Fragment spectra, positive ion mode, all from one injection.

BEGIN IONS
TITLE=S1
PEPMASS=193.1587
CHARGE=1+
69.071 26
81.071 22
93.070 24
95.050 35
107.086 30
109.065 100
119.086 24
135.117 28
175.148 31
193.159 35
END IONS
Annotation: The ion is C13H21O+. Estimated probability 1.00. Collision energy 27.5.
Possible structures for C13H20O [M+H]+ (probability): Ionone, CC(=O)C=CC1C(C)=CCCC1(C)C (0.39); pseudoionone, CC(=O)C=CC=C(C)CCC=C(C)C (0.10); 7-methyl-4-propan-2-yl-1,3,3a,4,5,7a-hexahydroinden-2-one, CC1=CCC(C(C)C)C2CC(=O)CC12 (0.04); not listed (0.47)
Peaks: 69.071 C5H9+ (C8H12O lost); 81.071 C6H9+ (C7H12O lost); 93.070 C7H9+ (C6H12O lost); 95.050 C6H7O+ (C7H14 lost); 107.086 C8H11+ (C5H10O lost); 109.065 C7H9O+ (C6H12 lost); 119.086 C9H11+ (C4H10O lost); 135.117 C10H15+ (C3H6O lost); 175.148 C13H19+ (H2O lost); 193.159 C13H21O+ (precursor)

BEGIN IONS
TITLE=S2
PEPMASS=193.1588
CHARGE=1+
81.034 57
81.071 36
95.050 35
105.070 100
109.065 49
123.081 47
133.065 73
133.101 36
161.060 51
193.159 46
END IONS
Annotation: The ion is C13H21O+. Estimated probability 1.00. Collision energy 27.5.
Peaks: 81.034 C5H5O+ (C8H16 lost); 81.071 C6H9+ (C7H12O lost); 95.050 C6H7O+ (C7H14 lost); 105.070 C8H9+ (C5H12O lost); 109.065 C7H9O+ (C6H12 lost); 123.081 C8H11O+ (C5H10 lost); 133.101 C10H13+ (C3H8O lost); 193.159 C13H21O+ (precursor)

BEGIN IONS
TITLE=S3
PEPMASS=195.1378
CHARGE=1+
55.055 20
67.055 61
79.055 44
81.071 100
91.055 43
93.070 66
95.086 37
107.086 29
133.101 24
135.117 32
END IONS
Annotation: The ion is C12H19O2+. Estimated probability 1.00. Collision energy 27.5.
Peaks: 55.055 C4H7+ (C8H12O2 lost); 67.055 C5H7+ (C7H12O2 lost); 79.055 C6H7+ (C6H12O2 lost); 81.071 C6H9+ (C6H10O2 lost); 91.055 C7H7+ (C5H12O2 lost); 93.070 C7H9+ (C5H10O2 lost); 95.086 C7H11+ (C5H8O2 lost); 107.086 C8H11+ (C4H8O2 lost); 133.101 C10H13+ (C2H6O2 lost); 135.117 C10H15+ (C2H4O2 lost)

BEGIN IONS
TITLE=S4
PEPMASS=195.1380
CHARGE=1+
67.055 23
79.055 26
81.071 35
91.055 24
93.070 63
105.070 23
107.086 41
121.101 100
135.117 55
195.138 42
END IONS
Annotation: The ion is C12H19O2+. Estimated probability 1.00. Collision energy 27.5.
Peaks: 67.055 C5H7+ (C7H12O2 lost); 79.055 C6H7+ (C6H12O2 lost); 81.071 C6H9+ (C6H10O2 lost); 91.055 C7H7+ (C5H12O2 lost); 93.070 C7H9+ (C5H10O2 lost); 105.070 C8H9+ (C4H10O2 lost); 107.086 C8H11+ (C4H8O2 lost); 121.101 C9H13+ (C3H6O2 lost); 135.117 C10H15+ (C2H4O2 lost); 195.138 C12H19O2+ (precursor)

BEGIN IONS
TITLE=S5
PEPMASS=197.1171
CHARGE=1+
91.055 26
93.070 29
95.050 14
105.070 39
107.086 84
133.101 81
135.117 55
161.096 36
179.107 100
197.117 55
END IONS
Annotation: [M+H]+ of Loliolide (C11H16O3); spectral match. CC1(C)CC(O)CC2(C)OC(=O)C=C12 No standard was run, so an isomer is possible. Belongs to Benzofurans. Collision energy 27.5.
Peaks: 91.055 C7H7+ (C4H10O3 lost); 93.070 C7H9+ (C4H8O3 lost); 95.050 C6H7O+ (C5H10O2 lost); 105.070 C8H9+ (C3H8O3 lost); 107.086 C8H11+ (C3H6O3 lost); 133.101 C10H13+ (CH2O2 + H2O lost); 135.117 C10H15+ (CH2O3 lost); 161.096 C11H13O+ (2 H2O lost); 179.107 C11H15O2+ (H2O lost); 197.117 C11H17O3+ (precursor)

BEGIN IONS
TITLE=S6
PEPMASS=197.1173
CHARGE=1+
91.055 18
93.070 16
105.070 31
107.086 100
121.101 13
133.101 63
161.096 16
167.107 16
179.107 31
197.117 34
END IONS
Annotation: Tentative: Loliolide (C11H16O3, [M+H]+), CC1(C)CC(O)CC2(C)OC(=O)C=C12, or a close isomer. Compound class: Organoheterocyclic compounds > Benzofurans. Collision energy 27.5.
Peaks: 91.055 C7H7+ (C4H10O3 lost); 93.070 C7H9+ (C4H8O3 lost); 105.070 C8H9+ (C3H8O3 lost); 107.086 C8H11+ (C3H6O3 lost); 133.101 C10H13+ (CH2O2 + H2O lost); 161.096 C11H13O+ (2 H2O lost); 179.107 C11H15O2+ (H2O lost); 197.117 C11H17O3+ (precursor)

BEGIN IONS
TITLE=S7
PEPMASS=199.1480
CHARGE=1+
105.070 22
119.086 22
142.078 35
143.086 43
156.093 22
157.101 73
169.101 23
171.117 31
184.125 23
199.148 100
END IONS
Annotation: The ion is C15H19+. Estimated probability 1.00. Collision energy 27.5.
Peaks: 105.070 C8H9+ (C7H10 lost); 119.086 C9H11+ (C6H8 lost); 142.078 C11H10+•; 143.086 C11H11+ (C4H8 lost); 156.093 C12H12+•; 157.101 C12H13+ (C3H6 lost); 169.101 C13H13+ (C2H6 lost); 171.117 C13H15+ (C2H4 lost); 184.125 C14H16+•; 199.148 C15H19+ (precursor)

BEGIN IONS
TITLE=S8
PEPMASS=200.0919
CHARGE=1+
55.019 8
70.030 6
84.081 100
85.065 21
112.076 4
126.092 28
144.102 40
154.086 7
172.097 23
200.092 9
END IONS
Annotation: The ion is C9H14NO4+. Estimated probability 0.99. Collision energy 27.5.
Possible structures for C9H13NO4 [M+H]+ (probability): 1-(2-oxopropanoyl)piperidine-2-carboxylic acid, CC(=O)C(=O)N1CCCCC1C(=O)O (0.16); not listed (0.84)
Peaks: 55.019 C3H3O+ (C6H11NO3 lost); 70.030 C3H4NO+ (C6H10O3 lost); 84.081 C5H10N+ (C4H4O4 lost); 85.065 C5H9O+ (C4H5NO3 lost); 112.076 C6H10NO+ (C3H4O3 lost); 126.092 C7H12NO+ (C2H2O3 lost); 144.102 C7H14NO2+ (C2O2 lost); 154.086 C8H12NO2+ (CH2O2 lost); 172.097 C8H14NO3+ (CO lost); 200.092 C9H14NO4+ (precursor)

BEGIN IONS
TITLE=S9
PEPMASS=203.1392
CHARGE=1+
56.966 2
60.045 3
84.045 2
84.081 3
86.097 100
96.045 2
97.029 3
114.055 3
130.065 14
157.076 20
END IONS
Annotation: C9H19N2O3+; most likely C9H18N2O3 as [M+H]+. No structure assigned. Likely class: Carboxylic acids and derivatives. Estimated probability 0.94. Collision energy 27.5.
Possible structures for C9H18N2O3 [M+H]+ (probability): Ala-Ile, CCC(C)C(NC(=O)C(C)N)C(=O)O (0.23); Ala-Leu, CC(C)CC(NC(=O)C(C)N)C(=O)O (0.04); not listed (0.73)
Peaks: 86.097 C5H12N+ (C4H7NO3 lost)

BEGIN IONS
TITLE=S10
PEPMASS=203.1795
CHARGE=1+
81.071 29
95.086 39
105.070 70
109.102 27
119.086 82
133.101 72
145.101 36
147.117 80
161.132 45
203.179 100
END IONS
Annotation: Precursor ion composition C15H23+; no structure assigned. Collision energy 27.5.
Peaks: 81.071 C6H9+ (C9H14 lost); 95.086 C7H11+ (C8H12 lost); 105.070 C8H9+ (C7H14 lost); 109.102 C8H13+ (C7H10 lost); 119.086 C9H11+ (C6H12 lost); 133.101 C10H13+ (C5H10 lost); 145.101 C11H13+ (C4H10 lost); 147.117 C11H15+ (C4H8 lost); 161.132 C12H17+ (C3H6 lost); 203.179 C15H23+ (precursor)

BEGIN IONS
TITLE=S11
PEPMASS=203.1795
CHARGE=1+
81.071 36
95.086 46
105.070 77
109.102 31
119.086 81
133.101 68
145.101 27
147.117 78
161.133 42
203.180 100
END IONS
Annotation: The ion is C15H23+. Estimated probability 1.00. Collision energy 27.5.
Peaks: 81.071 C6H9+ (C9H14 lost); 95.086 C7H11+ (C8H12 lost); 105.070 C8H9+ (C7H14 lost); 109.102 C8H13+ (C7H10 lost); 119.086 C9H11+ (C6H12 lost); 133.101 C10H13+ (C5H10 lost); 145.101 C11H13+ (C4H10 lost); 147.117 C11H15+ (C4H8 lost); 161.133 C12H17+ (C3H6 lost); 203.180 C15H23+ (precursor)

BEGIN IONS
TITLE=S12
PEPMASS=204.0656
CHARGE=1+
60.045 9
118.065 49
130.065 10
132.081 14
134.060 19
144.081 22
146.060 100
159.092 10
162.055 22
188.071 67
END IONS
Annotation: The ion is C11H10NO3+. Likely class: Indoles and derivatives. Estimated probability 0.98. Collision energy 27.5.
Possible structures for C11H9NO3 [M+H]+ (probability): Indole-3-pyrubate, O=C(O)C(=O)Cc1c[nH]c2ccccc12 (0.21); 1H-indol-3-ylmethyl 2-oxoacetate, O=CC(=O)OCc1c[nH]c2ccccc12 (0.11); not listed (0.68)
Peaks: 118.065 C8H8N+ (C3H2O3 lost); 130.065 C9H8N+ (C2H2O3 lost); 132.081 C9H10N+ (C2O3 lost); 134.060 C8H8NO+ (C3H2O2 lost); 146.060 C9H8NO+ (C2H2O2 lost); 162.055 C9H8NO2+ (C2H2O lost)

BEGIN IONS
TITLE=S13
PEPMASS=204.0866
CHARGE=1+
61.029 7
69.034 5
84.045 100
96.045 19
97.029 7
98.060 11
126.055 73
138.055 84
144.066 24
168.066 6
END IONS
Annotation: Putatively N-acetylglucosamine (C8H15NO6, [M+H-H2O]+): C1(O)C(O)C(CO)OC(O)C1N=C(C)O Ambiguous: N-Acetyl-D-Mannosamine (CC(O)=NC(C=O)C(O)C(O)C(O)CO) fits too. Compound class: Organic oxygen compounds > Organooxygen compounds. Collision energy 27.5.
Peaks: 61.029 C2H5O2+ (C6H9NO3 lost); 84.045 C4H6NO+ (C4H8O4 lost); 96.045 C5H6NO+ (C3H8O4 lost); 97.029 C5H5O2+ (C3H9NO3 lost); 98.060 C5H8NO+ (C3H6O4 lost); 126.055 C6H8NO2+ (C2H6O3 lost); 138.055 C7H8NO2+ (CH6O3 lost); 144.066 C6H10NO3+ (C2H4O2 lost); 168.066 C8H10NO3+ (2 H2O lost)

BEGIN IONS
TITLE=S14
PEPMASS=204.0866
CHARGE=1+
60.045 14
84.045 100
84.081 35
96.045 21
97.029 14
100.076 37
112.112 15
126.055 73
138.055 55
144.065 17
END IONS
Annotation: The ion is C8H14NO5+. Estimated probability 1.00. Collision energy 27.5.
Peaks: 60.045 C2H6NO+ (C6H8O4 lost); 84.045 C4H6NO+ (C4H8O4 lost); 84.081 C5H10N+ (C3H4O5 lost); 96.045 C5H6NO+ (C3H8O4 lost); 97.029 C5H5O2+ (C3H9NO3 lost); 100.076 C5H10NO+ (C3H4O4 lost); 126.055 C6H8NO2+ (C2H6O3 lost); 138.055 C7H8NO2+ (CH6O3 lost); 144.065 C6H10NO3+ (C2H4O2 lost)

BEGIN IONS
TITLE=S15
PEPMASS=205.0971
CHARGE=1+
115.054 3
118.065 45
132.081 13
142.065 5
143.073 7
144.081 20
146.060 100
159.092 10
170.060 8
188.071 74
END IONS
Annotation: Neutral formula C11H12N2O2 ([M+H]+); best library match Tryptophan, SMILES C(=O)(O)C(N)Cc1c[nH]c2ccccc12. Belongs to Organoheterocyclic compounds > Indoles and derivatives. Collision energy 27.5.
Peaks: 115.054 C9H7+ (C2H6N2O2 lost); 118.065 C8H8N+ (*c1c[nH]c2ccccc12); 132.081 C9H10N+ (*Cc1c[nH]c2ccccc12); 142.065 C10H8N+ (CH5NO2 lost); 144.081 C10H10N+ (CH3NO2 lost); 146.060 C9H8NO+ (C2H5NO lost); 159.092 C10H11N2+ tryptophan immonium; 170.060 C11H8NO+ (H2O + NH3 lost); 188.071 C11H10NO2+ (NH3 lost)

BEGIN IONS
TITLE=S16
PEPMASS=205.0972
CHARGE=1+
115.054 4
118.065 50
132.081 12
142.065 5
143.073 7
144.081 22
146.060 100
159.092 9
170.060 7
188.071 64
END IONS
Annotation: Neutral formula C11H12N2O2 ([M+H]+); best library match Tryptophan, SMILES NC(Cc1c[nH]c2ccccc12)C(=O)O. A positional isomer or stereoisomer could give the same spectrum. Belongs to Indoles and derivatives. Collision energy 27.5.
Peaks: 115.054 C9H7+ (C2H6N2O2 lost); 118.065 C8H8N+ (*c1c[nH]c2ccccc12); 132.081 C9H10N+ (*Cc1c[nH]c2ccccc12); 142.065 C10H8N+ (CH5NO2 lost); 144.081 C10H10N+ (CH3NO2 lost); 146.060 C9H8NO+ (C2H5NO lost); 159.092 C10H11N2+ tryptophan immonium; 170.060 C11H8NO+ (H2O + NH3 lost); 188.071 C11H10NO2+ (NH3 lost)

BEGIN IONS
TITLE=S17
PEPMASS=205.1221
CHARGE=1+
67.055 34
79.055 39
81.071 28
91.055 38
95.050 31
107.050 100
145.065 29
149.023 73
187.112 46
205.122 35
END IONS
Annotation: The ion is C13H17O2+. Estimated probability 0.99. Collision energy 27.5.
Peaks: 67.055 C5H7+ (C8H10O2 lost); 79.055 C6H7+ (C7H10O2 lost); 81.071 C6H9+ (C7H8O2 lost); 91.055 C7H7+ (C6H10O2 lost); 95.050 C6H7O+ (C7H10O lost); 107.050 C7H7O+ (C6H10O lost); 145.065 C10H9O+ (C3H8O lost); 187.112 C13H15O+ (H2O lost); 205.122 C13H17O2+ (precursor)

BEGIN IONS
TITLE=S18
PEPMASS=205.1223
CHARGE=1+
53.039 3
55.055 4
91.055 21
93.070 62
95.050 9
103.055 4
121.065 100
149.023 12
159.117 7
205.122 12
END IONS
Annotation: The ion is C13H17O2+. Estimated probability 1.00. Collision energy 27.5.
Peaks: 91.055 C7H7+ (C6H10O2 lost); 93.070 C7H9+ (C6H8O2 lost); 95.050 C6H7O+ (C7H10O lost); 121.065 C8H9O+ (C5H8O lost); 159.117 C12H15+ (CH2O2 lost); 205.122 C13H17O2+ (precursor)

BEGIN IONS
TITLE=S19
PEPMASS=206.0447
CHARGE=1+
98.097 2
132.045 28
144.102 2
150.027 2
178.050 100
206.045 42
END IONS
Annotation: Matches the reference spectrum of xanthurenic acid. Formula C10H7NO4, ion [M+H]+, structure O=C(O)c1cc(O)c2cccc(O)c2n1. Belongs to Organoheterocyclic compounds > Quinolines and derivatives. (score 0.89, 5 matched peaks). Collision energy 27.5.
Peaks: 132.045 C8H6NO+ (C2H2O3 lost); 178.050 C9H8NO3+ (CO lost); 206.045 C10H8NO4+ (precursor)

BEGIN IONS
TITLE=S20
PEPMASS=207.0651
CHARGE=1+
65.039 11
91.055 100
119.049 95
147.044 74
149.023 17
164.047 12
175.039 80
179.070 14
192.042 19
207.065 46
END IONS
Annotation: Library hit: Sinapic acid; C11H12O5; [M+H-H2O]+; c1c(C=CC(=O)O)cc(OC)c(O)c1OC. Class: Phenylpropanoids and polyketides > Cinnamic acids and derivatives. Collision energy 27.5.
Peaks: 65.039 C5H5+ (C6H6O4 lost); 91.055 C7H7+ benzyl/tropylium; 119.049 C8H7O+ (C3H4O3 lost); 147.044 C9H7O2+ coumaroyl acylium; 149.023 C8H5O3+ (C3H6O lost); 164.047 C9H8O3+•; 175.039 C10H7O3+ (CH4O lost); 179.070 C10H11O3+ (CO lost); 192.042 C10H8O4+•; 207.065 C11H11O4+ (precursor)

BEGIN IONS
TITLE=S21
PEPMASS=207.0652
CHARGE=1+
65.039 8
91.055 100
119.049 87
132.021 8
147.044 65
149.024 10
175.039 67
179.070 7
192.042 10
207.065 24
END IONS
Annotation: C11H12O5, seen as [M+H-H2O]+. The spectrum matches Sinapic acid, COc1cc(C=CC(=O)O)cc(OC)c1O (MSI level 2). Compound class: Cinnamic acids and derivatives. Collision energy 27.5.
Peaks: 65.039 C5H5+ (C6H6O4 lost); 91.055 C7H7+ benzyl/tropylium; 119.049 C8H7O+ (C3H4O3 lost); 147.044 C9H7O2+ coumaroyl acylium; 149.024 C8H5O3+ (C3H6O lost); 175.039 C10H7O3+ (CH4O lost); 179.070 C10H11O3+ (CO lost); 192.042 C10H8O4+•; 207.065 C11H11O4+ (precursor)

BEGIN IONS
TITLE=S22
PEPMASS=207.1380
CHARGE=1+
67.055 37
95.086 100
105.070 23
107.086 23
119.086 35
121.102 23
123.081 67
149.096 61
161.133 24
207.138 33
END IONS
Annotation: The ion is C13H19O2+. Estimated probability 1.00. Collision energy 27.5.
Possible structures for C13H18O2 [M+H]+ (probability): 4-Oxo-b-ionone, CC(=O)C=CC1=C(C)C(=O)CCC1(C)C (0.08); 3,5,5-trimethyl-4-[(E)-3-oxobut-1-enyl]cyclohex-2-en-1-one, CC(=O)C=CC1C(C)=CC(=O)CC1(C)C (0.05); not listed (0.87)
Peaks: 67.055 C5H7+ (C8H12O2 lost); 95.086 C7H11+ (C6H8O2 lost); 105.070 C8H9+ (C5H10O2 lost); 107.086 C8H11+ (C5H8O2 lost); 119.086 C9H11+ (C4H8O2 lost); 121.102 C9H13+ (C4H6O2 lost); 123.081 C8H11O+ (C5H8O lost); 149.096 C10H13O+ (C3H6O lost); 161.133 C12H17+ (CH2O2 lost); 207.138 C13H19O2+ (precursor)

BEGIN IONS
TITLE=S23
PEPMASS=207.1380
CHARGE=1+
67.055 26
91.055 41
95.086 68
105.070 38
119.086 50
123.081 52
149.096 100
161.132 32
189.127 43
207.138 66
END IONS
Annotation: The ion is C13H19O2+. Estimated probability 1.00. Collision energy 27.5.
Possible structures for C13H18O2 [M+H]+ (probability): 4-Oxo-b-ionone, CC(=O)C=CC1=C(C)C(=O)CCC1(C)C (0.08); 3,5,5-trimethyl-4-[(E)-3-oxobut-1-enyl]cyclohex-2-en-1-one, CC(=O)C=CC1C(C)=CC(=O)CC1(C)C (0.05); not listed (0.87)
Peaks: 67.055 C5H7+ (C8H12O2 lost); 91.055 C7H7+ (C6H12O2 lost); 95.086 C7H11+ (C6H8O2 lost); 105.070 C8H9+ (C5H10O2 lost); 119.086 C9H11+ (C4H8O2 lost); 123.081 C8H11O+ (C5H8O lost); 149.096 C10H13O+ (C3H6O lost); 161.132 C12H17+ (CH2O2 lost); 189.127 C13H17O+ (H2O lost); 207.138 C13H19O2+ (precursor)

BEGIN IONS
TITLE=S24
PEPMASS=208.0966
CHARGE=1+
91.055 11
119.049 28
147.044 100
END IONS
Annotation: The ion is C11H14NO3+. Likely class: Cinnamic acids and derivatives. Estimated probability 1.00. Collision energy 27.5.
Peaks: 91.055 C7H7+ (C4H7NO3 lost); 119.049 C8H7O+ (C3H7NO2 lost); 147.044 C9H7O2+ (C2H7NO lost)

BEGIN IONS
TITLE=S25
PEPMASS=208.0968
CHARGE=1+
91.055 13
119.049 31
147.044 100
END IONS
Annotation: The ion is C11H14NO3+. Likely class: Cinnamic acids and derivatives. Estimated probability 1.00. Collision energy 27.5.
Peaks: 91.055 C7H7+ (C4H7NO3 lost); 119.049 C8H7O+ (C3H7NO2 lost); 147.044 C9H7O2+ (C2H7NO lost)

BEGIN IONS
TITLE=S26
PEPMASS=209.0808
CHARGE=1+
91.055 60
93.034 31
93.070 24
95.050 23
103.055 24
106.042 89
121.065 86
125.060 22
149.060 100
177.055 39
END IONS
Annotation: The ion is C11H13O4+. Estimated probability 1.00. Collision energy 27.5.
Peaks: 91.055 C7H7+ (C4H6O4 lost); 93.034 C6H5O+ (C5H8O3 lost); 93.070 C7H9+ (C4H4O4 lost); 95.050 C6H7O+ (C5H6O3 lost); 103.055 C8H7+ (C3H6O4 lost); 106.042 C7H6O+•; 121.065 C8H9O+ (C3H4O3 lost); 125.060 C7H9O2+ (C4H4O2 lost); 149.060 C9H9O2+ (C2H4O2 lost); 177.055 C10H9O3+ (CH4O lost)

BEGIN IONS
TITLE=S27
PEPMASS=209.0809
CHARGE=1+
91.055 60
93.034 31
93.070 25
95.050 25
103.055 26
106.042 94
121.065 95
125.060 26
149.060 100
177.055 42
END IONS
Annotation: The ion is C11H13O4+. Estimated probability 1.00. Collision energy 27.5.
Peaks: 91.055 C7H7+ (C4H6O4 lost); 93.034 C6H5O+ (C5H8O3 lost); 93.070 C7H9+ (C4H4O4 lost); 95.050 C6H7O+ (C5H6O3 lost); 103.055 C8H7+ (C3H6O4 lost); 106.042 C7H6O+•; 121.065 C8H9O+ (C3H4O3 lost); 125.060 C7H9O2+ (C4H4O2 lost); 149.060 C9H9O2+ (C2H4O2 lost); 177.055 C10H9O3+ (CH4O lost)

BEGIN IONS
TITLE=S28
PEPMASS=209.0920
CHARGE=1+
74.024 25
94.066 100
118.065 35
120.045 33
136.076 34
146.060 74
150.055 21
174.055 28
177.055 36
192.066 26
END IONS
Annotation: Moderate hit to Kynurenine, Nc1ccccc1C(=O)CC(N)C(=O)O; C10H12N2O3 as [M+H]+. The formula is firmer than the structure. Belongs to Organic oxygen compounds / Organooxygen compounds. Collision energy 27.5.
Peaks: 74.024 C2H4NO2+ (C8H9NO lost); 94.066 C6H8N+ (C4H5NO3 lost); 118.065 C8H8N+ (C2H5NO3 lost); 120.045 C7H6NO+ (C3H7NO2 lost); 136.076 C8H10NO+ (C2H3NO2 lost); 146.060 C9H8NO+ (CH5NO2 lost); 150.055 C8H8NO2+ (C2H5NO lost); 174.055 C10H8NO2+ (H2O + NH3 lost); 192.066 C10H10NO3+ (NH3 lost)

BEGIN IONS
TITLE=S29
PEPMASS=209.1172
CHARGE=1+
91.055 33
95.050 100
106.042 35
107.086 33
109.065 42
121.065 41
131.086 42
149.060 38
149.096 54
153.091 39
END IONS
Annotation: The ion is C12H17O3+. Estimated probability 1.00. Collision energy 27.5.
Peaks: 91.055 C7H7+ (C5H10O3 lost); 95.050 C6H7O+ (C6H10O2 lost); 106.042 C7H6O+•; 107.086 C8H11+ (C4H6O3 lost); 109.065 C7H9O+ (C5H8O2 lost); 121.065 C8H9O+ (C4H8O2 lost); 131.086 C10H11+ (C2H6O3 lost); 149.060 C9H9O2+ (C3H8O lost); 149.096 C10H13O+ (C2H4O2 lost); 153.091 C9H13O2+ (C3H4O lost)

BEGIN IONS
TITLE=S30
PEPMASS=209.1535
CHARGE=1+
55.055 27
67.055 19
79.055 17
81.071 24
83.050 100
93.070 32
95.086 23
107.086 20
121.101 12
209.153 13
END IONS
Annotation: The ion is C13H21O2+. Estimated probability 1.00. Collision energy 27.5.
Peaks: 55.055 C4H7+ (C9H14O2 lost); 67.055 C5H7+ (C8H14O2 lost); 79.055 C6H7+ (C7H14O2 lost); 81.071 C6H9+ (C7H12O2 lost); 83.050 C5H7O+ (C8H14O lost); 93.070 C7H9+ (C6H12O2 lost); 95.086 C7H11+ (C6H10O2 lost); 107.086 C8H11+ (C5H10O2 lost); 121.101 C9H13+ (C4H8O2 lost); 209.153 C13H21O2+ (precursor)

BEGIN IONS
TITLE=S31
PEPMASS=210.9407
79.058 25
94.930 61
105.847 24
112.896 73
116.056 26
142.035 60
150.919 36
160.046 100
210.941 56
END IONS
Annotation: Unassigned. Collision energy 27.5.

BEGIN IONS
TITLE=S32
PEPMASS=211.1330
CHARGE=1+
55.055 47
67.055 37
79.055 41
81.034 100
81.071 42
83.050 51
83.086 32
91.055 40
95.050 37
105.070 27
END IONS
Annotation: The ion is C12H19O3+. Estimated probability 1.00. Collision energy 27.5.
Possible structures for C12H18O3 [M+H]+ (probability): 2-furan-octanoic acid, O=C(O)CCCCCCCc1ccco1 (0.47); not listed (0.53)
Peaks: 55.055 C4H7+ (C8H12O3 lost); 67.055 C5H7+ (C7H12O3 lost); 79.055 C6H7+ (C6H12O3 lost); 81.034 C5H5O+ (C7H14O2 lost); 81.071 C6H9+ (C6H10O3 lost); 83.050 C5H7O+ (C7H12O2 lost); 83.086 C6H11+ (C6H8O3 lost); 91.055 C7H7+ (C5H12O3 lost); 95.050 C6H7O+ (C6H12O2 lost); 105.070 C8H9+ (C4H10O3 lost)

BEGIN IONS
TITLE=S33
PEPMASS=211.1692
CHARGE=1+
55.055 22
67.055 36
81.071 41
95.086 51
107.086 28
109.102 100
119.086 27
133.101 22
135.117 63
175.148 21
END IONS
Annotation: The ion is C13H23O2+. Estimated probability 1.00. Collision energy 27.5.
Peaks: 55.055 C4H7+ (C9H16O2 lost); 67.055 C5H7+ (C8H16O2 lost); 81.071 C6H9+ (C7H14O2 lost); 95.086 C7H11+ (C6H12O2 lost); 107.086 C8H11+ (C5H12O2 lost); 109.102 C8H13+ (C5H10O2 lost); 133.101 C10H13+ (C3H10O2 lost); 135.117 C10H15+ (C3H8O2 lost); 175.148 C13H19+ (2 H2O lost)

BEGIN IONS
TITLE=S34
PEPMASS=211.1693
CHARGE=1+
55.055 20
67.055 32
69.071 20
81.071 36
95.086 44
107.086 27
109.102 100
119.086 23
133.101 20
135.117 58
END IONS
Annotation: The ion is C13H23O2+. Estimated probability 1.00. Collision energy 27.5.
Peaks: 55.055 C4H7+ (C9H16O2 lost); 67.055 C5H7+ (C8H16O2 lost); 69.071 C5H9+ (C8H14O2 lost); 81.071 C6H9+ (C7H14O2 lost); 95.086 C7H11+ (C6H12O2 lost); 107.086 C8H11+ (C5H12O2 lost); 109.102 C8H13+ (C5H10O2 lost); 133.101 C10H13+ (C3H10O2 lost); 135.117 C10H15+ (C3H8O2 lost)

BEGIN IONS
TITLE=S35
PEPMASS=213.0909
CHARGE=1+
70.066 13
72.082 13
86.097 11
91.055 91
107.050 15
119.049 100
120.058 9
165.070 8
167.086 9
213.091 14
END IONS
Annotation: Precursor ion composition C14H13O2+; no structure assigned. Collision energy 27.5.
Peaks: 91.055 C7H7+ (C7H6O2 lost); 107.050 C7H7O+ (C7H6O lost); 119.049 C8H7O+ (C6H6O lost); 165.070 C13H9+ (CH4O2 lost); 167.086 C13H11+ (CH2O2 lost); 213.091 C14H13O2+ (precursor)

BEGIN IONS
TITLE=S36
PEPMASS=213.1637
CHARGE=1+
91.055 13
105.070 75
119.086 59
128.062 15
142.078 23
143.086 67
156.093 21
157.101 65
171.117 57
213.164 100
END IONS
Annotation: The ion is C16H21+. Estimated probability 1.00. Collision energy 27.5.
Peaks: 91.055 C7H7+ (C9H14 lost); 105.070 C8H9+ (C8H12 lost); 119.086 C9H11+ (C7H10 lost); 128.062 C10H8+•; 142.078 C11H10+•; 143.086 C11H11+ (C5H10 lost); 156.093 C12H12+•; 157.101 C12H13+ (C4H8 lost); 171.117 C13H15+ (C3H6 lost); 213.164 C16H21+ (precursor)

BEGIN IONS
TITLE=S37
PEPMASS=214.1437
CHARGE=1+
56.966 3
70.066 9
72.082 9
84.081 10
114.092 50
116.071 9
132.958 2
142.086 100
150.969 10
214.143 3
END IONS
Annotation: C11H20NO3+; most likely C11H19NO3 as [M+H]+. No structure assigned. Likely class: Carboxylic acids and derivatives. Estimated probability 0.94. Collision energy 27.5.
Peaks: 70.066 C4H8N+ (C7H12O3 lost); 72.082 C4H10N+ (C7H10O3 lost); 84.081 C5H10N+ (C6H10O3 lost); 114.092 C6H12NO+ (C5H8O2 lost); 116.071 C5H10NO2+ (C6H10O lost); 142.086 C7H12NO2+ (C4H8O lost); 214.143 C11H20NO3+ (precursor)

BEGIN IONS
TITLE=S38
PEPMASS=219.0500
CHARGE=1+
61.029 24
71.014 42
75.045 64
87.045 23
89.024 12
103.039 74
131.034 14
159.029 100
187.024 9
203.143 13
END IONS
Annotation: C8H11O7+; most likely C8H10O7 as [M+H]+. No structure assigned. Estimated probability 0.92. Collision energy 27.5.
Peaks: 61.029 C2H5O2+ (C6H6O5 lost); 71.014 C3H3O2+ (C5H8O5 lost); 75.045 C3H7O2+ (C5H4O5 lost); 87.045 C4H7O2+ (C4H4O5 lost); 89.024 C3H5O3+ (C5H6O4 lost); 103.039 C4H7O3+ (C4H4O4 lost); 131.034 C5H7O4+ (C3H4O3 lost); 159.029 C6H7O5+ (C2H4O2 lost); 187.024 C7H7O6+ (CH4O lost)

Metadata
Source given for the study: Albizia julibrissin
Mass spectrometer: Q Exactive
Study: Reference metabolome of Albizia julibrissin, several tissues, redundant spectra removed
